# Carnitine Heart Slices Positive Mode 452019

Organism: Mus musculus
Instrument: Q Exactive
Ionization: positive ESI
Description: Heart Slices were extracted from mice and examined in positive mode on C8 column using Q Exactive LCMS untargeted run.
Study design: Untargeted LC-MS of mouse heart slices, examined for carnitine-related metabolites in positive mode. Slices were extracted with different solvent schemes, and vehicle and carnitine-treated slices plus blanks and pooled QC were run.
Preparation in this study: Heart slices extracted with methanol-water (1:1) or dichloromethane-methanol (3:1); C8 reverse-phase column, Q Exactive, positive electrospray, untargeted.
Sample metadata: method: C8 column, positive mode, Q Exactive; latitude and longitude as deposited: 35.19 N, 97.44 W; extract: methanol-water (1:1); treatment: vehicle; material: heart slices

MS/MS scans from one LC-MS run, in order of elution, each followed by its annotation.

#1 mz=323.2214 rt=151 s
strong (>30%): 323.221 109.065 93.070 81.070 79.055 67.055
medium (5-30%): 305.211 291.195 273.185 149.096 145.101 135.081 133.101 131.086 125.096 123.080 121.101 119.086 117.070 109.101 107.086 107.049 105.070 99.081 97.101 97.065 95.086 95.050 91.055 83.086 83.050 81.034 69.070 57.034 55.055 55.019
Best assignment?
Main product ions: 109.065 C7H9O+, 81.070 C6H9+. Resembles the [M+H-H2O]+ spectrum of FA 18:3;O2 (m/z 293.2111); the precursor differs by +CH2O. That gives C19H31O4+. Treat the relationship as a lead only.

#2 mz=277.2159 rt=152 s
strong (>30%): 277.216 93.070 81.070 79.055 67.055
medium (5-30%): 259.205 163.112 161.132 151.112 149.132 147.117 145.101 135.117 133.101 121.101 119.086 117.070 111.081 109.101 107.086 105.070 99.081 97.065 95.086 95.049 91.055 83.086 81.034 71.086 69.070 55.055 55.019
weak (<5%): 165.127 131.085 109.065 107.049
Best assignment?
Fragment formulas: 107.086 C8H11+, 95.086 C7H11+, 93.070 C7H9+, 81.070 C6H9+, 79.055 C6H7+, 67.055 C5H7+. Ion formula C18H29O2+; adduct and structure open. (p = 1.00)

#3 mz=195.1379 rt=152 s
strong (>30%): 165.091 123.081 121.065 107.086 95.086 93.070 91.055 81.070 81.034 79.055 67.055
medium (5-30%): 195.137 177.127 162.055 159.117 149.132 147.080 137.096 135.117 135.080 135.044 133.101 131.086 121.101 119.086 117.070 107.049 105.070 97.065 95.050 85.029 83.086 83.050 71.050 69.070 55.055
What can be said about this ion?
Peaks explained: 123.081 C8H11O+, 95.086 C7H11+, 93.070 C7H9+, 81.070 C6H9+, 79.055 C6H7+, 67.055 C5H7+. Ion formula C12H19O2+; adduct and structure open. (p = 1.00)

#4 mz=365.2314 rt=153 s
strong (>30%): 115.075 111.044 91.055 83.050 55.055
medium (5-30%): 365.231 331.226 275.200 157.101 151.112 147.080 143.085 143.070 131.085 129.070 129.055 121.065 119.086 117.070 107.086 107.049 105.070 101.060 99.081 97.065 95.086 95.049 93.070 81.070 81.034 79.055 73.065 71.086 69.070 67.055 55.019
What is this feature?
Assigned ions: 111.044 C6H7O2+, 83.050 C5H7O+, 55.055 C4H7+. Ion formula C21H33O5+; adduct and structure open. (p = 0.99)

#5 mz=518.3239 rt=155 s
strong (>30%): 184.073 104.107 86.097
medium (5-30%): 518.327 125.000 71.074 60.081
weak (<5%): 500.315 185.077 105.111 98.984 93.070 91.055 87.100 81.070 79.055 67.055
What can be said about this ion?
Assigned ions: 184.073 C5H15NO4P+, 125.000 C2H6O4P+, 104.107 C5H14NO+, 86.097 C5H12N+. [M+H]+ of LPC 18:3, C26H48NO7P (rule-based lipid annotation). Double-bond position and branching are not determined.

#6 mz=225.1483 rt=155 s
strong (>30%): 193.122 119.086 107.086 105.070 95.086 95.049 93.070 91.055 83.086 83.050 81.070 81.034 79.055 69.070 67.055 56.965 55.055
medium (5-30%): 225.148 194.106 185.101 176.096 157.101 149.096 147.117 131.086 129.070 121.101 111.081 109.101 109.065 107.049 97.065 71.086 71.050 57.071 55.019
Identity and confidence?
Fragment formulas: 95.049 C6H7O+, 91.055 C7H7+, 83.086 C6H11+, 81.070 C6H9+, 81.034 C5H5O+, 67.055 C5H7+. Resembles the [M+H]+ spectrum of FA 18:4;O (m/z 293.2111); the precursor differs by -C5H8. That gives C13H20O3 ([M+H]+). Treat the relationship as a lead only.

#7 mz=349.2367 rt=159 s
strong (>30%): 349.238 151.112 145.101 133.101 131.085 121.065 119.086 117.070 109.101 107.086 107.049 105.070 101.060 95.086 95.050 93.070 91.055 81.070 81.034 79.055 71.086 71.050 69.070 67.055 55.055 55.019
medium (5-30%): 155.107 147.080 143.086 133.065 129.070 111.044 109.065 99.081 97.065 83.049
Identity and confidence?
Assigned ions: 81.070 C6H9+, 67.055 C5H7+. Ion formula C21H33O4+; adduct and structure open. (p = 1.00)

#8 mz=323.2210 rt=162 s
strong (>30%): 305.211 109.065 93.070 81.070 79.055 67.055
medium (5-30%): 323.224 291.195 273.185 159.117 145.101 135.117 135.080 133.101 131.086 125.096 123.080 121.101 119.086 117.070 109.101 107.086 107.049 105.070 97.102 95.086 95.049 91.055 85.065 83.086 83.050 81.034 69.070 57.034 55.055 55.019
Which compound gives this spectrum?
Peaks explained: 109.065 C7H9O+, 81.070 C6H9+, 79.055 C6H7+, 67.055 C5H7+. Ion formula C19H31O4+; adduct and structure open. (p = 1.00)

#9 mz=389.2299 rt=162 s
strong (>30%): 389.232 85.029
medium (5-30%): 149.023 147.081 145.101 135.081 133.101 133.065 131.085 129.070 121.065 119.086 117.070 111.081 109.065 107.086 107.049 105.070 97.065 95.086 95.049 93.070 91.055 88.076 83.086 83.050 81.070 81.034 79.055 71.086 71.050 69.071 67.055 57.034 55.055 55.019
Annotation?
Ion formula C21H34NaO5+; adduct and structure open. This ion alone may not settle the call. (p = 0.94)

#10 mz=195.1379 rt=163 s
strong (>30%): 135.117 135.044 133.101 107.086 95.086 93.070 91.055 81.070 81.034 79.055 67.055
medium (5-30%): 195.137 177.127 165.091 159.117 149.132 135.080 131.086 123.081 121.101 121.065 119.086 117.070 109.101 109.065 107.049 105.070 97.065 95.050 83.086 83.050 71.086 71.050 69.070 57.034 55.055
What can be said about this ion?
Ion formula C12H19O2+; adduct and structure open. (p = 1.00)

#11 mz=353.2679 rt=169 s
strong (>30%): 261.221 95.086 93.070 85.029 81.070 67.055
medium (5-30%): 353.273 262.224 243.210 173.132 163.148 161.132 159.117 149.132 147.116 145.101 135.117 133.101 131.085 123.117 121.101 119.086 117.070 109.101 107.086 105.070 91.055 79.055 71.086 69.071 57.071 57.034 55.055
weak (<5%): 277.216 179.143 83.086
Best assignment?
Peaks explained: 85.029 C4H5O2+, 81.070 C6H9+, 67.055 C5H7+. Ion formula C21H37O4+; adduct and structure open. (p = 1.00)

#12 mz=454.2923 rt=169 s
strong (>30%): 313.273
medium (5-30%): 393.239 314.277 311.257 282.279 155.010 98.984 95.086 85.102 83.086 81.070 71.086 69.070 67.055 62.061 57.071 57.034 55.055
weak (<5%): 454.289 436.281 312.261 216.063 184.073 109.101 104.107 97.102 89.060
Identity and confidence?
Assigned ions: 62.061 C2H8NO+, 57.071 C4H9+. Level 3: LPE 16:0 | C21H44NO7P | [M+H]+.

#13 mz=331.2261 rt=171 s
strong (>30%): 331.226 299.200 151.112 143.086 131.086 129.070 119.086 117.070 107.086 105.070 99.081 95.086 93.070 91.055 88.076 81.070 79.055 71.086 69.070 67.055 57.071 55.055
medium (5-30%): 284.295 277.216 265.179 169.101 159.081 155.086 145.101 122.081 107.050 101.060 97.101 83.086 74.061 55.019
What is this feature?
Fragment formulas: 81.070 C6H9+, 71.086 C5H11+, 67.055 C5H7+. Ion formula C21H31O3+; adduct and structure open. (p = 0.97)

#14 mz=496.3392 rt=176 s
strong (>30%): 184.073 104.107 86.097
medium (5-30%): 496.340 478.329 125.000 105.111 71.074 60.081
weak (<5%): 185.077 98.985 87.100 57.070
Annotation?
Main product ions: 478.329 C24H49NO6P+, 184.073 C5H15NO4P+, 125.000 C2H6O4P+, 104.107 C5H14NO+, 86.097 C5H12N+, 60.081 C3H10N+. lysophosphatidylcholine; LPC 16:0; C24H50NO7P; [M+H]+. Branching and the place of the chain on the backbone are not determined.

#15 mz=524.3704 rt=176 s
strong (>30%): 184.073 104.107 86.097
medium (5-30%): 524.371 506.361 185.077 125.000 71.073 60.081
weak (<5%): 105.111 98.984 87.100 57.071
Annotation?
Main product ions: 506.361 C26H53NO6P+, 184.073 C5H15NO4P+, 125.000 C2H6O4P+, 104.107 C5H14NO+, 86.097 C5H12N+, 60.081 C3H10N+. Fragments are those of a lysophosphatidylcholine. Mass fits LPC 18:0, C26H54NO7P, as [M+H]+. Branching and the place of the chain on the backbone are not determined.

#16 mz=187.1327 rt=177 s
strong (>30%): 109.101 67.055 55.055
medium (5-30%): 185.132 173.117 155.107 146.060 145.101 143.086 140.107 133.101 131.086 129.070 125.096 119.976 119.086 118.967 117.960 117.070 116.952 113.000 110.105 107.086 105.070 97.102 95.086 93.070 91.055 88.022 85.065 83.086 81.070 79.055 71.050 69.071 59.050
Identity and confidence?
Peaks explained: 109.101 C8H13+, 81.070 C6H9+, 67.055 C5H7+, 55.055 C4H7+. Likely formula C10H18O3 ([M+H]+, ion C10H19O3+). (p = 0.94).
Structure candidates for C10H18O3 [M+H]+, most likely first: Methyl 9-oxononanoate, COC(=O)CCCCCCCC=O 0.33; not listed 0.67

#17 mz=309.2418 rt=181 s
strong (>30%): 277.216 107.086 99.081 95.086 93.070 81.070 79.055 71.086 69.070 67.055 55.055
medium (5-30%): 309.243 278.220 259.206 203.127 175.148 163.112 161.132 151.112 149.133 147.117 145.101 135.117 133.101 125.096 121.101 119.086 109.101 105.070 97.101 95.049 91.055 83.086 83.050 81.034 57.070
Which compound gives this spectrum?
Fragment formulas: 277.216 C18H29O2+, 81.070 C6H9+, 67.055 C5H7+. Ion formula C19H33O3+; adduct and structure open. Class: Fatty Acyls. (p = 1.00)

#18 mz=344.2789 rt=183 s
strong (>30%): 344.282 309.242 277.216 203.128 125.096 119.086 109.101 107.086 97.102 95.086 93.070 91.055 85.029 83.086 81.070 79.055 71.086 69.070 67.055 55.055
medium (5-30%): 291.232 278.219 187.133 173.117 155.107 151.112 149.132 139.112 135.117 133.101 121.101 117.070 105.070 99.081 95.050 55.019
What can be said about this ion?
Peaks explained: 95.086 C7H11+, 85.029 C4H5O2+, 81.070 C6H9+, 67.055 C5H7+. Ion formula C19H38NO4+; adduct and structure open. Class: Fatty Acyls. (p = 1.00)
